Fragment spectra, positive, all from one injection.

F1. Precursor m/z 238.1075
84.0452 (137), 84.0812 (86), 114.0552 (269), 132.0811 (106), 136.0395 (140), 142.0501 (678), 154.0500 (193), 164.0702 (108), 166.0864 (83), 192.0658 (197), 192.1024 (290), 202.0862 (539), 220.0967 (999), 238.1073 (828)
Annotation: Likely formula C12H15NO4 ([M+H]+, ion C12H16NO4+). Class: Benzene and substituted derivatives. Confidence 0.93. It comes off at 0.9 min.
Annotated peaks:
- m/z 238.1073 precursor
- m/z 220.0967 C12H14NO3+ (loss of H2O)
- m/z 202.0862 C12H12NO2+ (loss of 2 H2O)
- m/z 192.1024 C11H14NO2+ (loss of CH2O2)
- m/z 192.0658 C10H10NO3+ (loss of C2H6O)
- m/z 166.0864 C9H12NO2+ (loss of C3H4O2)
- m/z 164.0702 C9H10NO2+ (loss of C3H6O2)
- m/z 154.0500 C7H8NO3+ (loss of C5H8O)
- m/z 142.0501 C6H8NO3+ (loss of C6H8O)
- m/z 136.0395 C7H6NO2+
- m/z 132.0811 C9H10N+
- m/z 114.0552 C5H8NO2+
- m/z 84.0812 C5H10N+
- m/z 84.0452 C4H6NO+

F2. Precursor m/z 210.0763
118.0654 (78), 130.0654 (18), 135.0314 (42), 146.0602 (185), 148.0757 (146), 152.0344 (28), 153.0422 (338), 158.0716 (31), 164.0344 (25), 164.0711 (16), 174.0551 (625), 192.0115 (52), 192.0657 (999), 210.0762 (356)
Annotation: Likely formula C10H11NO4 ([M+H]+, ion C10H12NO4+). Confidence 0.94. It comes off at 0.9 min.
Annotated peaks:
- m/z 210.0762 precursor
- m/z 192.0657 C10H10NO3+ (loss of H2O)
- m/z 174.0551 C10H8NO2+ (loss of 2 H2O)
- m/z 153.0422 C7H7NO3+•
- m/z 148.0757 C9H10NO+ (loss of CH2O3)
- m/z 146.0602 C9H8NO+ (loss of CH2O2 + H2O)
- m/z 118.0654 C8H8N+ (loss of C2H4O4)
Structure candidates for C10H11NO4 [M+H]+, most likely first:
- 24% CC(=O)CNc1cc(C(=O)O)ccc1O
- 76% not listed

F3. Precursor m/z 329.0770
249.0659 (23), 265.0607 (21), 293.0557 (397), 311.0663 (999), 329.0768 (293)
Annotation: Likely formula C16H12N2O6 ([M+H]+, ion C16H13N2O6+). Confidence 0.98. It comes off at 0.9 min.
Annotated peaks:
- m/z 329.0768 precursor
- m/z 311.0663 C16H11N2O5+ (loss of H2O)
- m/z 293.0557 C16H9N2O4+ (loss of 2 H2O)
Structure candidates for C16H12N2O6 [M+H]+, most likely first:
- 25% Actinocin, Cc1c2oc3c(C)ccc(C(=O)O)c3nc-2c(C(=O)O)c(N)c1=O
- 8% O=C(O)c1cccc(N=CC=Nc2cccc(C(=O)O)c2O)c1O
- 6% O=C(O)c1cc(N=CC=Nc2ccc(O)c(C(=O)O)c2)ccc1O
- 4% O=C(O)c1ccc(N=CC=Nc2ccc(C(=O)O)c(O)c2)cc1O
- 57% not listed

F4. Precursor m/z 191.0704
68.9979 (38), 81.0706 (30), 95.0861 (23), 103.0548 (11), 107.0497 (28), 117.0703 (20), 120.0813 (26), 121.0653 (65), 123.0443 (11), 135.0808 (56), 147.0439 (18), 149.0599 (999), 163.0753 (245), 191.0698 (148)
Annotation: The ion is C11H11O3+. Confidence 1.00. It comes off at 0.9 min.
Annotated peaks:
- m/z 191.0698 precursor
- m/z 163.0753 C10H11O2+ (loss of CO)
- m/z 149.0599 C9H9O2+ (loss of C2H2O)
- m/z 135.0808 C9H11O+ (loss of C2O2)
- m/z 121.0653 C8H9O+ (loss of C3H2O2)

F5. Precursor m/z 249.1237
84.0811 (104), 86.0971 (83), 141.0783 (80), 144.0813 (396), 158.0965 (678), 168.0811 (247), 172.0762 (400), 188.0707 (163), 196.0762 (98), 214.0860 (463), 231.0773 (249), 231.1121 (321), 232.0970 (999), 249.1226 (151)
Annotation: The ion is C13H17N2O3+. Confidence 0.94. It comes off at 1.0 min.
Annotated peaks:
- m/z 249.1226 precursor
- m/z 232.0970 C13H14NO3+ (loss of NH3)
- m/z 214.0860 C13H12NO2+ (loss of H2O + NH3)
- m/z 196.0762 C13H10NO+ (loss of 2 H2O + NH3)
- m/z 188.0707 C11H10NO2+ (loss of C2H7NO)
- m/z 172.0762 C11H10NO+ (loss of C2H7NO2)
- m/z 168.0811 C12H10N+ (loss of CH7NO3)
- m/z 158.0965 C11H12N+ (loss of C2H5NO3)
- m/z 144.0813 C10H10N+
- m/z 86.0971 C5H12N+
- m/z 84.0811 C5H10N+
Structure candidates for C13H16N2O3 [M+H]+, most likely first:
- 20% 2-amino-3-[2-(2-hydroxyethyl)-1H-indol-3-yl]propanoic acid, NC(Cc1c(CCO)[nH]c2ccccc12)C(=O)O
- 80% not listed

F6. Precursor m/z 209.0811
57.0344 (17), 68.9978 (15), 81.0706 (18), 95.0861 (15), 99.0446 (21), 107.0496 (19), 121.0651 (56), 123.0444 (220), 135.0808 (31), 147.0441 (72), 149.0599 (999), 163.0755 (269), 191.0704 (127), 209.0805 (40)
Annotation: The ion is C11H13O4+. Confidence 1.00. It comes off at 1.0 min.
Annotated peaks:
- m/z 209.0805 precursor
- m/z 191.0704 C11H11O3+ (loss of H2O)
- m/z 163.0755 C10H11O2+ (loss of CH2O2)
- m/z 149.0599 C9H9O2+ (loss of C2H4O2)
- m/z 147.0441 C9H7O2+ (loss of C2H6O2)
- m/z 123.0444 C7H7O2+ (loss of C4H6O2)
- m/z 121.0651 C8H9O+ (loss of C3H4O3)

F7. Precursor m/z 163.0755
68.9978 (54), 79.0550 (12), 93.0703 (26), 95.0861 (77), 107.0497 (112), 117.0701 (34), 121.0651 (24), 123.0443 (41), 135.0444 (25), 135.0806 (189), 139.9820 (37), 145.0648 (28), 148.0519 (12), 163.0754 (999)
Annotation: [M+H]+, C10H10O2, CC=Cc1ccc2c(c1)OCO2, Isosafrole [level 2]. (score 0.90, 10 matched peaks) Possibly an in-source product of F4. It comes off at 1.0 min.
Annotated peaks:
- m/z 163.0754 precursor
- m/z 145.0648 C10H9O+ (loss of H2O)
- m/z 135.0806 C9H11O+ (loss of CO)
- m/z 123.0443 C7H7O2+ (loss of C3H4)
- m/z 121.0651 C8H9O+ (loss of C2H2O)
- m/z 117.0701 C9H9+ (loss of CH2O2)
- m/z 107.0497 C7H7O+ (loss of C3H4O)
- m/z 93.0703 C7H9+ (loss of C3H2O2)
- m/z 68.9978 C3HO2+ (loss of C7H10)

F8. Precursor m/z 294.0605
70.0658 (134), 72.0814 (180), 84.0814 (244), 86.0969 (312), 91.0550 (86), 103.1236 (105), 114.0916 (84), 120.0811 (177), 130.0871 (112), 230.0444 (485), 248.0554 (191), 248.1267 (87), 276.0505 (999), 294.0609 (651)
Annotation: Best ion formula, uncertain: C13H12NO7+. Confidence 0.86. It comes off at 1.0 min.
Annotated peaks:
- m/z 294.0609 precursor
- m/z 276.0505 C13H10NO6+ (loss of H2O)
- m/z 248.0554 C12H10NO5+ (loss of CH2O2)
- m/z 230.0444 C12H8NO4+ (loss of CH2O2 + H2O)
- m/z 91.0550 C7H7+

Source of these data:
Source: Homo sapiens
Mass spectrometer: Q Exactive
This injection: treatment: anti-inflammatory diet; extract: methanol-water (1:1); method: C18 reverse phase, ESI positive, Q Exactive; clinical group: rheumatoid arthritis; material: feces; time: visit T3
Project: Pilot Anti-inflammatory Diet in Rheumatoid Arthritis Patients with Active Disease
